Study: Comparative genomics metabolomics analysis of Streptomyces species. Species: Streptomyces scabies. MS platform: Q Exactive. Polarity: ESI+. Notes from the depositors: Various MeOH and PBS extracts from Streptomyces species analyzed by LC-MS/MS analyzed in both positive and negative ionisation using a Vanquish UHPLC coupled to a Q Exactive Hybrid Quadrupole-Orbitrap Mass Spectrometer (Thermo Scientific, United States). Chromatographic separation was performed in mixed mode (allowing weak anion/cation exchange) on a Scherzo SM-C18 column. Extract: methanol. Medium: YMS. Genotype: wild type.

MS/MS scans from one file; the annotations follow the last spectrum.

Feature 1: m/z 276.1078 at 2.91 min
84.045 = 8.1 (C4H6NO+)
96.045 = 13.2 (C5H6NO+)
98.061 = 8.1 (C5H8NO+)
126.055 = 22.0 (C6H8NO2+)
138.055 = 100.0 (C7H8NO2+)
144.066 = 21.6 (C6H10NO3+)
168.065 = 15.8 (C8H10NO3+)
186.076 = 9.5 (C8H12NO4+ loss of C3H6O3)
Feature 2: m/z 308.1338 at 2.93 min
84.045 = 5.7 (C4H6NO+)
96.045 = 9.3 (C5H6NO+)
98.061 = 6.5 (C5H8NO+)
126.055 = 17.4 (C6H8NO2+)
138.055 = 100.0 (C7H8NO2+)
144.066 = 20.0 (C6H10NO3+)
168.066 = 19.6 (C8H10NO3+)
186.076 = 18.9 (C8H12NO4+)
276.108 = 9.9 (C11H18NO7+ loss of CH4O)
Feature 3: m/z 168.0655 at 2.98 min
70.066 = 5.3
80.050 = 8.5 (C5H6N+ loss of C3H4O3)
96.045 = 16.0 (C5H6NO+ loss of C3H4O2)
98.061 = 17.8 (C5H8NO+ loss of C3H2O2)
108.045 = 16.7 (C6H6NO+ loss of C2H4O2)
126.055 = 100.0 (C6H8NO2+ loss of C2H2O)
138.055 = 9.7 (C7H8NO2+ loss of CH2O)
168.066 = 14.8 (C8H10NO3+ precursor)
Feature 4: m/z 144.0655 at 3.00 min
86.061 = 100.0 (C4H8NO+ loss of C2H2O2)
87.044 = 5.7 (C4H7O2+ loss of C2H3NO)
118.065 = 34.5
118.968 = 9.2
128.018 = 4.7
Feature 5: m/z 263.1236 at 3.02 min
70.066 = 9.1 (C4H8N+)
86.061 = 11.9 (C4H8NO+)
90.056 = 10.8 (C3H8NO2+)
96.045 = 7.3 (C5H6NO+)
110.060 = 5.0 (C6H8NO+)
113.071 = 9.4 (C5H9N2O+)
114.055 = 100.0 (C5H8NO2+)
128.071 = 4.8 (C6H10NO2+)
156.066 = 11.1 (C7H10NO3+)
173.092 = 7.9 (C7H13N2O3+ loss of C3H6O3)
227.102 = 4.5 (C10H15N2O4+ loss of 2 H2O)
245.113 = 8.5 (C10H17N2O5+ loss of H2O)
Feature 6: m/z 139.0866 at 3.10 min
70.066 = 80.9 (C4H8N+ loss of C3H3NO)
83.061 = 4.9 (C4H7N2+ loss of C3H4O)
84.960 = 7.7
93.045 = 78.0 (C5H5N2+ loss of C2H6O)
93.070 = 10.5
95.050 = 6.5
97.048 = 5.5
97.065 = 4.1 (C6H9O+ loss of CH2N2)
98.060 = 100.0 (C5H8NO+ loss of C2H3N)
111.044 = 5.0
111.056 = 4.9 (C5H7N2O+ loss of C2H4)
111.092 = 64.5 (C6H11N2+ loss of CO)
113.963 = 4.1
115.971 = 18.4
116.036 = 14.7
116.972 = 13.7
121.029 = 12.8
121.039 = 6.5
121.048 = 5.2
121.076 = 9.4 (C7H9N2+ loss of H2O)
125.042 = 23.2
139.086 = 70.7 (C7H11N2O+ precursor)
Feature 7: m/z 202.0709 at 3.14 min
70.029 = 7.3 (C3H4NO+)
72.045 = 16.1 (C3H6NO+)
84.045 = 14.1 (C4H6NO+)
95.013 = 4.7 (C5H3O2+)
96.045 = 45.9 (C5H6NO+)
97.029 = 13.2 (C5H5O2+)
98.024 = 26.4 (C4H4NO2+)
98.061 = 12.5 (C5H8NO+)
100.040 = 7.8 (C4H6NO2+)
112.040 = 39.2 (C5H6NO2+ loss of C3H6O3)
113.024 = 23.3 (C5H5O3+ loss of C3H7NO2)
114.055 = 31.3 (C5H8NO2+ loss of C3H4O3)
124.040 = 53.0 (C6H6NO2+ loss of C2H6O3)
125.023 = 21.2 (C6H5O3+ loss of C2H7NO2)
142.050 = 100.0 (C6H8NO3+ loss of C2H4O2)
142.123 = 7.3
156.139 = 7.1
160.061 = 51.9 (C6H10NO4+ loss of C2H2O)
184.061 = 17.1 (C8H10NO4+ loss of H2O)
202.070 = 4.5 (C8H12NO5+ precursor)
Feature 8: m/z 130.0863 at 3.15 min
71.050 = 4.1 (C4H7O+ loss of C2H5NO)
74.061 = 5.3 (C3H8NO+ loss of C3H4O)
84.045 = 100.0 (C4H6NO+ loss of C2H6O)
84.081 = 6.3 (C5H10N+ loss of CH2O2)
97.008 = 4.9
112.076 = 29.7 (C6H10NO+ loss of H2O)
130.086 = 15.4 (C6H12NO2+ precursor)
Feature 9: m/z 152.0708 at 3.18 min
79.055 = 4.0 (C6H7+ loss of C2H3NO2)
81.034 = 0.9 (C5H5O+ loss of C3H5NO)
81.071 = 1.6 (C6H9+ loss of C2HNO2)
82.066 = 2.2 (C5H8N+ loss of C3H2O2)
83.050 = 1.5 (C5H7O+ loss of C3H3NO)
84.081 = 2.4
88.005 = 1.2
90.948 = 0.9
91.055 = 2.4 (C7H7+ loss of CH3NO2)
93.058 = 1.4
93.070 = 3.9 (C7H9+ loss of CHNO2)
95.050 = 4.9 (C6H7O+ loss of C2H3NO)
96.045 = 2.3 (C5H6NO+ loss of C3H4O)
105.070 = 0.9
106.066 = 3.6 (C7H8N+ loss of CH2O2)
107.050 = 16.4 (C7H7O+ loss of CH3NO)
107.086 = 9.3
107.951 = 0.8
107.960 = 1.3
109.052 = 2.1 (C6H7NO+•)
109.102 = 8.0
110.035 = 1.9
110.060 = 13.4 (C6H8NO+ loss of C2H2O)
110.097 = 1.3
122.060 = 0.9 (C7H8NO+ loss of CH2O)
123.966 = 1.4
124.040 = 1.7 (C6H6NO2+ loss of C2H4)
124.076 = 14.9 (C7H10NO+ loss of CO)
125.961 = 0.9
128.045 = 1.0
133.974 = 0.8
134.060 = 9.0 (C8H8NO+ loss of H2O)
134.096 = 5.0
135.045 = 1.3 (C8H7O2+ loss of NH3)
135.081 = 9.9
152.071 = 100.0 (C8H10NO2+ precursor)
Feature 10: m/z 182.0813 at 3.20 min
119.049 = 4.5 (C8H7O+ loss of CH5NO2)
122.060 = 100.0 (C7H8NO+ loss of C2H4O2)
136.076 = 13.1 (C8H10NO+ loss of CH2O2)
140.071 = 5.5 (C7H10NO2+ loss of C2H2O)
164.071 = 9.6 (C9H10NO2+ loss of H2O)
182.081 = 40.9 (C9H12NO3+ precursor)
Feature 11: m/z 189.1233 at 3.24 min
86.097 = 100.0 (C5H12N+)
132.102 = 45.2 (C6H14NO2+ loss of C2H3NO)
143.118 = 28.0 (C7H15N2O+ loss of CH2O2)
165.021 = 9.5
Feature 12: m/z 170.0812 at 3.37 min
70.066 = 0.5 (C4H8N+)
71.050 = 0.5 (C4H7O+ loss of C4H5NO2)
80.050 = 1.6 (C5H6N+ loss of C3H6O3)
82.066 = 0.8 (C5H8N+ loss of C3H4O3)
87.945 = 1.0
96.045 = 0.6 (C5H6NO+ loss of C3H6O2)
98.061 = 0.6 (C5H8NO+ loss of C3H4O2)
105.956 = 1.2
107.960 = 0.6
109.053 = 7.3 (C6H7NO+•)
110.060 = 11.3 (C6H8NO+ loss of C2H4O2)
123.966 = 1.7
124.076 = 1.8 (C7H10NO+ loss of CH2O2)
126.055 = 1.7 (C6H8NO2+ loss of C2H4O)
128.071 = 1.3 (C6H10NO2+ loss of C2H2O)
128.971 = 1.6
129.066 = 0.7
134.060 = 0.6 (C8H8NO+ loss of 2 H2O)
137.047 = 13.0 (C7H7NO2+•)
140.034 = 1.4 (C6H6NO3+ loss of C2H6)
141.042 = 0.7
142.087 = 0.6 (C7H12NO2+ loss of CO)
146.982 = 5.3
152.034 = 1.0
152.071 = 2.1 (C8H10NO2+ loss of H2O)
154.050 = 7.1 (C7H8NO3+ loss of CH4)
155.058 = 12.6 (C7H9NO3+•)
170.081 = 100.0 (C8H12NO3+ precursor)

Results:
1 (276.1078): Composition C11H18NO7+; not identified further. Class: Organooxygen compounds.
2 (308.1338): Likely formula C12H21NO8 ([M+H]+, ion C12H22NO8+). Class: Organooxygen compounds.
Structure candidates for C12H21NO8 [M+H]+, most likely first: COC1OC(CO)C(O)C(OC(C)C(=O)O)C1NC(C)=O, p=0.47; something else, p=0.53
3 (168.0655): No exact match. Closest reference: N-acetylglucosamine, CC(=O)NC1C(O)OC(CO)C(O)C1O ([M+H-2H2O]+ 186.0761), shifted by -18.0106 (-H2O). That gives C8H10NO3+. Treat the relationship as a lead only. Possibly an in-source product of 2.
4 (144.0655): Composition C6H10NO3+; not identified further.
5 (263.1236): Composition C10H19N2O6+; not identified further. Class: Carboxylic acids and derivatives.
6 (139.0866): Composition C7H11N2O+; not identified further.
7 (202.0709): Composition C8H12NO5+; not identified further.
Structure candidates, most likely first: CC(=O)NC1C(=O)OC(CO)C(O)C1O as [M+H-H2O]+, p=0.29; CC(=O)NC1=CC(O)C(CO)OC1=O as [M+H]+, p=0.12; CC(=O)NC1C2OCC(O2)C2OC12O as [M+H]+, p=0.05; something else, p=0.54
8 (130.0863): Composition C6H12NO2+; not identified further.
Structure candidates for C6H11NO2 [M+H]+, most likely first: vigabatrin, C=CC(N)CCC(=O)O, p=0.16; 5-hydroxy-3-iminohexan-2-one, CC(=O)C(=N)CC(C)O, p=0.05; something else, p=0.79
9 (152.0708): Composition C8H10NO2+; not identified further.
10 (182.0813): Likely formula C9H11NO3 ([M+H]+, ion C9H12NO3+).
11 (189.1233): Likely formula C8H16N2O3 ([M+H]+, ion C8H17N2O3+). Class: Carboxylic acids and derivatives.
Structure candidates for C8H16N2O3 [M+H]+, most likely first: Gly-Ile, CCC(C)C(NC(=O)CN)C(=O)O, p=0.15; Gly-Leu, CC(C)CC(NC(=O)CN)C(=O)O, p=0.12; something else, p=0.73
12 (170.0812): Likely formula C8H11NO3 ([M+H]+, ion C8H12NO3+).
